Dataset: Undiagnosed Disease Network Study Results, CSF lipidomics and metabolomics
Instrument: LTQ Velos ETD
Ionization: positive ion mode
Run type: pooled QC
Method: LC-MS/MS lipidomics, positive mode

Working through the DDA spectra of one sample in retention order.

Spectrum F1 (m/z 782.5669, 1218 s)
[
146.9821 [100] C2H5NaO4P+
467.2542 [6] C23H41NaO6P+
577.5206 [57] C37H69O4+
599.5025 [87] C37H68NaO4+
723.4952 [28] C39H73NaO8P+ (loss of C3H9N)
782.5695 [11] C42H82NNaO8P+ precursor
]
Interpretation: The ion is C42H82NNaO8P+.

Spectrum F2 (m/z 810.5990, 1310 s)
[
146.9823 [100] C2H5NaO4P+
184.0740 [17]
467.2546 [6] C23H41NaO6P+
605.5526 [44] C39H73O4+
606.5560 [14]
627.5345 [69]
628.5380 [20]
751.5275 [21] C41H77NaO8P+ (loss of C3H9N)
752.5317 [7]
810.6015 [8] C44H86NNaO8P+ precursor
]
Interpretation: The ion is C44H86NNaO8P+. Class: Glycerophospholipids.

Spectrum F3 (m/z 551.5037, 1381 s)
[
95.0856 [32] C7H11+
97.1012 [11] C7H13+
109.1014 [23] C8H13+
111.1170 [5] C8H15+
123.1172 [13] C9H15+
125.1329 [2] C9H17+
137.1329 [8] C10H17+
151.1486 [3] C11H19+
165.1642 [2] C12H21+
211.2064 [3] C14H27O+
221.2273 [4] C16H29+
239.2377 [19] C16H31O+
267.2689 [1]
551.5049 [100] C35H67O4+ precursor
]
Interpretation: The ion is C35H67O4+.

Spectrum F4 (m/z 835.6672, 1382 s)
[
146.9822 [10] C2H5NaO4P+
612.6092 [3]
652.6015 [100] C42H79NNaO2+
653.6097 [4]
776.5944 [32] C44H84NNaO6P+ (loss of C3H9N)
]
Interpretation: [M+Na]+ of SM 42:2;O2, C47H93N2O6P.

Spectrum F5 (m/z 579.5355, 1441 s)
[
95.0856 [35] C7H11+
96.0890 [2]
97.1013 [15] C7H13+
109.1015 [27] C8H13+
110.1048 [2]
111.1171 [8] C8H15+
123.1172 [17] C9H15+
125.1329 [3] C9H17+
137.1331 [9] C10H17+
151.1487 [3] C11H19+
165.1644 [2] C12H21+
221.2274 [3] C16H29+
239.2378 [13] C16H31O+
240.2414 [2]
249.2588 [2] C18H33+
267.2692 [9] C18H35O+
268.2729 [1]
579.5371 [100] C37H71O4+ precursor
]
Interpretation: The ion is C37H71O4+. Class: Glycerolipids.

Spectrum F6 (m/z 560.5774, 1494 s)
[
240.2699 [100] C16H34N+
525.5412 [5] C38H69+ (loss of H2O + NH3)
543.5822 [33]
]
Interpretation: The ion is C38H74NO+.

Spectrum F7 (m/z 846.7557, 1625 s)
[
95.0856 [25] C7H11+
97.1013 [9] C7H13+
109.1014 [18] C8H13+
121.1015 [15] C9H13+
123.1172 [12] C9H15+
135.1173 [12] C10H15+
137.1330 [9] C10H17+
149.1330 [7] C11H17+
219.2115 [6] C16H27+
237.2222 [16] C16H29O+
239.2377 [8] C16H31O+
263.2380 [14] C18H31O+
265.2537 [7] C18H33O+
547.4741 [42] C35H63O4+
549.4898 [100] C35H65O4+
573.4900 [65] C37H65O4+
575.5054 [86] C37H67O4+
601.5212 [24] C39H69O4+
]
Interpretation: triacylglycerol; TG 50:3; C53H96O6; [M+NH4]+.

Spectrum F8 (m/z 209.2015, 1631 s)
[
100.1121 [11] C6H14N+
124.1125 [1] C8H14N+ (loss of C5H11N)
139.1235 [4] C8H15N2+ (loss of C5H10)
152.1439 [1] C10H18N+ (loss of C3H7N)
153.1391 [2] C9H17N2+ (loss of C4H8)
166.1596 [1] C11H20N+ (loss of C2H5N)
182.1909 [6] C12H24N+ (loss of HCN)
209.2018 [100] C13H25N2+ precursor
]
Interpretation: Likely formula C13H24N2 ([M+H]+, ion C13H25N2+).

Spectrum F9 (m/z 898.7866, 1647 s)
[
287.2237 [5]
575.5761 [7] C39H75O2+
577.5209 [100] C37H69O4+
599.4907 [13] C38H65NO4+•
625.4924 [18]
863.7233 [4]
881.7590 [55] C57H101O6+ (loss of NH3)
]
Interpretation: Tentative composition C57H104NO6+.

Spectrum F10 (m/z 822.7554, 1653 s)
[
95.0855 [11] C7H11+
97.1011 [5] C7H13+
109.1013 [10] C8H13+
111.1170 [3]
121.1013 [4] C9H13+
123.1171 [7] C9H15+
135.1172 [5] C10H15+
137.1327 [4] C10H17+
211.2064 [4]
237.2220 [5] C16H29O+
239.2375 [10] C16H31O+
265.2534 [4] C18H33O+
313.2745 [4]
523.4731 [27] C33H63O4+
549.4893 [100] C35H65O4+
551.5045 [39] C35H67O4+
577.5204 [26] C37H69O4+
]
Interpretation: Level 3: TG 48:1 | C51H96O6 | [M+NH4]+.

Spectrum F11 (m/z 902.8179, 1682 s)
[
95.0856 [9] C7H11+
97.1013 [5] C7H13+
109.1014 [7] C8H13+
111.1171 [3]
121.1015 [7] C9H13+
123.1172 [4] C9H15+
135.1173 [7] C10H15+
149.1330 [4]
247.2430 [6] C18H31+
265.2535 [17] C18H33O+
339.2906 [4] C21H39O3+
577.5216 [3]
601.5220 [14] C39H69O4+
603.5370 [100] C39H71O4+
605.5522 [16] C39H73O4+
629.5519 [3]
]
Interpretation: [M+NH4]+ of TG 54:3, C57H104O6 (rule-based lipid annotation).

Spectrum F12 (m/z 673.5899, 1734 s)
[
95.0855 [4]
109.1014 [4]
135.1172 [6] C10H15+
147.1173 [9] C11H15+
149.1329 [5] C11H17+
161.1329 [9] C12H17+
175.1485 [5] C13H19+
243.2113 [4]
305.2459 [100] C18H34NaO2+
306.2494 [13]
369.3526 [28] C27H45+
370.3560 [6]
673.5913 [65] C45H78NaO2+ precursor
]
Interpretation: Likely formula C45H78O2 ([M+Na]+, ion C45H78NaO2+).
